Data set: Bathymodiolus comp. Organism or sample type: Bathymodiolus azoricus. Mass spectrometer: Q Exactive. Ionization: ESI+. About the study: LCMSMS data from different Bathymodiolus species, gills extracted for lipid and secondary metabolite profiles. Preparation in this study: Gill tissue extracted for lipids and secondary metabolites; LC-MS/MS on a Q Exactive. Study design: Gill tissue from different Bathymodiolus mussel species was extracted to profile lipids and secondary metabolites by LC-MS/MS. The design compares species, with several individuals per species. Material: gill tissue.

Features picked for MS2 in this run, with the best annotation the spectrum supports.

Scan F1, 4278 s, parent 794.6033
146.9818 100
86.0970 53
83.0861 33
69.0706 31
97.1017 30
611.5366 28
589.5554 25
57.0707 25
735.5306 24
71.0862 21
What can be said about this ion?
Formula C44H86NO7P ([M+Na]+), rings plus double bonds: 3. No structure assigned.
Peaks:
- 735.5306: C41H77NaO7P+ loss of C3H9N
- 146.9818: C2H5NaO4P+
- 97.1017: C7H13+
- 86.0970: C5H12N+
- 83.0861: C6H11+
- 71.0862: C5H11+
- 69.0706: C5H9+
- 57.0707: C4H9+

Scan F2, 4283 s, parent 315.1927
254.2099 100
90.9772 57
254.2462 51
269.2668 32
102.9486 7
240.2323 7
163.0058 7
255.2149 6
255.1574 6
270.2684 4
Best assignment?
Not annotated.

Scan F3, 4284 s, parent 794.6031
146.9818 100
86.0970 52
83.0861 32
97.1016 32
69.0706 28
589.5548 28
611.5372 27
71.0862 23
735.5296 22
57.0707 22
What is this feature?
Best formula C44H86NO7P as [M+Na]+; not identified further.
Peaks:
- 735.5296: C41H77NaO7P+ loss of C3H9N
- 611.5372: C39H72NaO3+
- 589.5548: C37H74NaO3+
- 146.9818: C2H5NaO4P+
- 97.1016: C7H13+
- 86.0970: C5H12N+
- 83.0861: C6H11+
- 71.0862: C5H11+
- 69.0706: C5H9+
- 57.0707: C4H9+

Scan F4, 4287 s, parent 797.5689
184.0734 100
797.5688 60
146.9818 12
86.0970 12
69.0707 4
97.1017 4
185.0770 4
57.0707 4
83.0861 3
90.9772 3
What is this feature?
Unassigned.

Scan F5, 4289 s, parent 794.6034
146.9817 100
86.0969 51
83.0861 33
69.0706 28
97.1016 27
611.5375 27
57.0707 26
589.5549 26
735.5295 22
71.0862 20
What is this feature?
Level 4: C44H86NO7P | [M+Na]+.
Peaks:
- 735.5295: C41H77NaO7P+ loss of C3H9N
- 611.5375: C39H72NaO3+
- 589.5549: C37H74NaO3+
- 146.9817: C2H5NaO4P+
- 97.1016: C7H13+
- 86.0969: C5H12N+
- 83.0861: C6H11+
- 71.0862: C5H11+
- 69.0706: C5H9+
- 57.0707: C4H9+

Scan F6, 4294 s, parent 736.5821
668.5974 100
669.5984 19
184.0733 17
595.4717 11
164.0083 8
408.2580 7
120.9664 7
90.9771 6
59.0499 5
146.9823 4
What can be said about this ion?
Unknown.

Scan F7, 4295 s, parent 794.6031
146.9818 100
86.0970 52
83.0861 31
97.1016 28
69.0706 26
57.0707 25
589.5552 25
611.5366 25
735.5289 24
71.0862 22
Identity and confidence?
Level 4: C44H86NO7P | [M+Na]+.
Peaks:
- 146.9818: C2H5NaO4P+
- 97.1016: C7H13+
- 86.0970: C5H12N+
- 83.0861: C6H11+
- 71.0862: C5H11+
- 69.0706: C5H9+
- 57.0707: C4H9+

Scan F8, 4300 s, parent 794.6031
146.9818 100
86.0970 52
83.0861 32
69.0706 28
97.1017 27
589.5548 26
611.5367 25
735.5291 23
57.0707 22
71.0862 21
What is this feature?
Ion C44H86NNaO7P+; neutral C44H86NO7P, RDBE 3; structure open.
Peaks:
- 589.5548: C37H74NaO3+
- 146.9818: C2H5NaO4P+
- 97.1017: C7H13+
- 86.0970: C5H12N+
- 83.0861: C6H11+
- 71.0862: C5H11+
- 69.0706: C5H9+
- 57.0707: C4H9+

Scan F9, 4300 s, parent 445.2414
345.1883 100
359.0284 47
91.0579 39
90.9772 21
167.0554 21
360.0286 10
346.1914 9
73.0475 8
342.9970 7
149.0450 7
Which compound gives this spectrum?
Unknown.

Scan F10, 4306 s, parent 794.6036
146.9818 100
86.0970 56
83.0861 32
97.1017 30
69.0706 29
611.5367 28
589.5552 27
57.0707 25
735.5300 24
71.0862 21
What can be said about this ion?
Best formula C44H86NO7P as [M+Na]+; not identified further.
Peaks:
- 735.5300: C41H77NaO7P+ loss of C3H9N
- 146.9818: C2H5NaO4P+
- 97.1017: C7H13+
- 86.0970: C5H12N+
- 83.0861: C6H11+
- 71.0862: C5H11+
- 69.0706: C5H9+
- 57.0707: C4H9+

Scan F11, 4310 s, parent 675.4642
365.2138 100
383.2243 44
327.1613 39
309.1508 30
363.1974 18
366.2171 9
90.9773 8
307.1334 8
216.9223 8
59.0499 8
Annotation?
No confident match or formula.

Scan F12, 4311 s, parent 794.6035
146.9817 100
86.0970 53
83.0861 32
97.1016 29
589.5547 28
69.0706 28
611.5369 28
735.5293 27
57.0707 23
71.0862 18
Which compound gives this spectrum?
Formula only (level 4): C44H86NO7P, [M+Na]+.
Peaks:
- 735.5293: C41H77NaO7P+ loss of C3H9N
- 611.5369: C39H72NaO3+
- 589.5547: C37H74NaO3+
- 146.9817: C2H5NaO4P+
- 97.1016: C7H13+
- 86.0970: C5H12N+
- 83.0861: C6H11+
- 71.0862: C5H11+
- 69.0706: C5H9+
- 57.0707: C4H9+

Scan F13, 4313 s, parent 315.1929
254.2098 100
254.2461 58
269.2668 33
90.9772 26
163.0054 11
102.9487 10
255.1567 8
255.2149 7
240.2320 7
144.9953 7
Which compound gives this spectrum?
Unassigned.

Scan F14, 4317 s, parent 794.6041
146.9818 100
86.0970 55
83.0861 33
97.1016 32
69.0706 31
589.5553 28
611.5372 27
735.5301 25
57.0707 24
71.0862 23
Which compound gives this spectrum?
Ion C44H86NNaO7P+; neutral C44H86NO7P, RDBE 3; structure open.
Peaks:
- 735.5301: C41H77NaO7P+ loss of C3H9N
- 611.5372: C39H72NaO3+
- 146.9818: C2H5NaO4P+
- 97.1016: C7H13+
- 86.0970: C5H12N+
- 83.0861: C6H11+
- 71.0862: C5H11+
- 69.0706: C5H9+
- 57.0707: C4H9+

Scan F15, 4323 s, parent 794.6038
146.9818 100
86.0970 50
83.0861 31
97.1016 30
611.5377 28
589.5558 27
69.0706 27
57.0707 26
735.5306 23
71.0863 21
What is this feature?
Formula C44H86NO7P ([M+Na]+), rings plus double bonds: 3. No structure assigned.
Peaks:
- 735.5306: C41H77NaO7P+ loss of C3H9N
- 611.5377: C39H72NaO3+
- 146.9818: C2H5NaO4P+
- 97.1016: C7H13+
- 86.0970: C5H12N+
- 83.0861: C6H11+
- 71.0863: C5H11+
- 69.0706: C5H9+
- 57.0707: C4H9+

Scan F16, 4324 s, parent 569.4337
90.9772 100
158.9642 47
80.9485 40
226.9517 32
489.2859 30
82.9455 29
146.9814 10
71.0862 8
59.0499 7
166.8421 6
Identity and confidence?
No annotation.

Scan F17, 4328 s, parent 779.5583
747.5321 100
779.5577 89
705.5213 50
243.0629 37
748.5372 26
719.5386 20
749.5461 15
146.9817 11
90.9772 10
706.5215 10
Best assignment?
Not annotated.

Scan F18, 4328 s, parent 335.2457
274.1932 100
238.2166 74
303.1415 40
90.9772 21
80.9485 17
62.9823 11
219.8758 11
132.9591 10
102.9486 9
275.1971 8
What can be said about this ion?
Not annotated.

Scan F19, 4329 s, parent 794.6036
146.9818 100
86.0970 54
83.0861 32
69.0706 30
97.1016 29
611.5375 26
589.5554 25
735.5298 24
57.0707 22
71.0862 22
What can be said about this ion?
C44H86NNaO7P+ fits the precursor and fragments; [M+Na]+ of C44H86NO7P. Structure not assigned.
Peaks:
- 735.5298: C41H77NaO7P+ loss of C3H9N
- 611.5375: C39H72NaO3+
- 146.9818: C2H5NaO4P+
- 97.1016: C7H13+
- 86.0970: C5H12N+
- 83.0861: C6H11+
- 71.0862: C5H11+
- 69.0706: C5H9+
- 57.0707: C4H9+

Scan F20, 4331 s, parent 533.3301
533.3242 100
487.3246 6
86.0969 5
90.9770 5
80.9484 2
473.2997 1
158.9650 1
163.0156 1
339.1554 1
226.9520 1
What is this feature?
No annotation.

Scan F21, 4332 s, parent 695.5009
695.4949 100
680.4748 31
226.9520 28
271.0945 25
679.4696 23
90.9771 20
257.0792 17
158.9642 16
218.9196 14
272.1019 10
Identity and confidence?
No confident match or formula.

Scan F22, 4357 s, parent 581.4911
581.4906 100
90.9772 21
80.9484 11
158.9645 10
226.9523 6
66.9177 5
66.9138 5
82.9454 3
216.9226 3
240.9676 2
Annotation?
Unknown.

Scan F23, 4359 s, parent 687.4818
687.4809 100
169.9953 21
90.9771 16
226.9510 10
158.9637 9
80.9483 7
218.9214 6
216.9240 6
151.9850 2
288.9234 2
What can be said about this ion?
Unknown.

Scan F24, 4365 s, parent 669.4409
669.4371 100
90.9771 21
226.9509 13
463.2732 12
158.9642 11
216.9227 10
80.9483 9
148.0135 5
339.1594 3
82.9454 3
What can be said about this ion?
Not annotated.

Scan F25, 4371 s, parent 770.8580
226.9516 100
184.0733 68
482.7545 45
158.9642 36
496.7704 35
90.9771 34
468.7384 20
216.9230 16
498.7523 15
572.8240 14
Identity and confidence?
Unassigned.

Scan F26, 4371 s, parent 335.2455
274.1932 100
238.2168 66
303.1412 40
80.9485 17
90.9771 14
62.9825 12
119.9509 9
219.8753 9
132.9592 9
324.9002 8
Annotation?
Unknown.

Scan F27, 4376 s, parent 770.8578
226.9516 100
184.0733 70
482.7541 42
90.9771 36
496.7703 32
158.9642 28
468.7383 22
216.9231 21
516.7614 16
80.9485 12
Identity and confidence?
Unassigned.

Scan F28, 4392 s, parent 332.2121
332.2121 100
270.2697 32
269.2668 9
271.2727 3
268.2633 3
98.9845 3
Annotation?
Not annotated.

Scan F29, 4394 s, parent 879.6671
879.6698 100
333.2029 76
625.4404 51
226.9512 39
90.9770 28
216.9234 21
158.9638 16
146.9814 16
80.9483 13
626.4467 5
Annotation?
Unknown.

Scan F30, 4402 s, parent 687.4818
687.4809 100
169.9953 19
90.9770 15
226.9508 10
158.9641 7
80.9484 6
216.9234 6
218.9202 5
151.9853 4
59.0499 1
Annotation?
Unknown.

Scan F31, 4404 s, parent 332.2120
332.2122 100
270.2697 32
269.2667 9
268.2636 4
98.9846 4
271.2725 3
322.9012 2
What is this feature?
No confident match or formula.

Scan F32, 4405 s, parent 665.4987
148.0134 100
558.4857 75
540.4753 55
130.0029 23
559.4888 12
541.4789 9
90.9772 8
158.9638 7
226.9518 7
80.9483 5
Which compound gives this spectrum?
No annotation.

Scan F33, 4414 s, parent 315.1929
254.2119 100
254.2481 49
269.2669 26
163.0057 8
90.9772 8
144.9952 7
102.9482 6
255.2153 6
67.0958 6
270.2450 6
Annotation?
Unassigned.

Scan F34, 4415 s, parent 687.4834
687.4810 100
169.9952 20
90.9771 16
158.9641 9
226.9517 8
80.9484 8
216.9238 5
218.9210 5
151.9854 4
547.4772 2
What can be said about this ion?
Not annotated.

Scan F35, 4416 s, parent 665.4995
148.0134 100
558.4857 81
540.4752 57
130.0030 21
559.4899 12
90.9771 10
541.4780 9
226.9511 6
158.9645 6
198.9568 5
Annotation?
No confident match or formula.

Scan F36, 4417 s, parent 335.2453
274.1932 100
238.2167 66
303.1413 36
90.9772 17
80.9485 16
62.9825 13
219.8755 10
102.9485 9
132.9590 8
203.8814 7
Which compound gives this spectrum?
Unknown.

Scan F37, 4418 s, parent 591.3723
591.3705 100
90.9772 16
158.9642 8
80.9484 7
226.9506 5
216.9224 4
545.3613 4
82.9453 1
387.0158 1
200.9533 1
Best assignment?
Not annotated.

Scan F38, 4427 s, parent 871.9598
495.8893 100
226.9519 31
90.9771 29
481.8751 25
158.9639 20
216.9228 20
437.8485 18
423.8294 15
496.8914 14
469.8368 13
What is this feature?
Unknown.
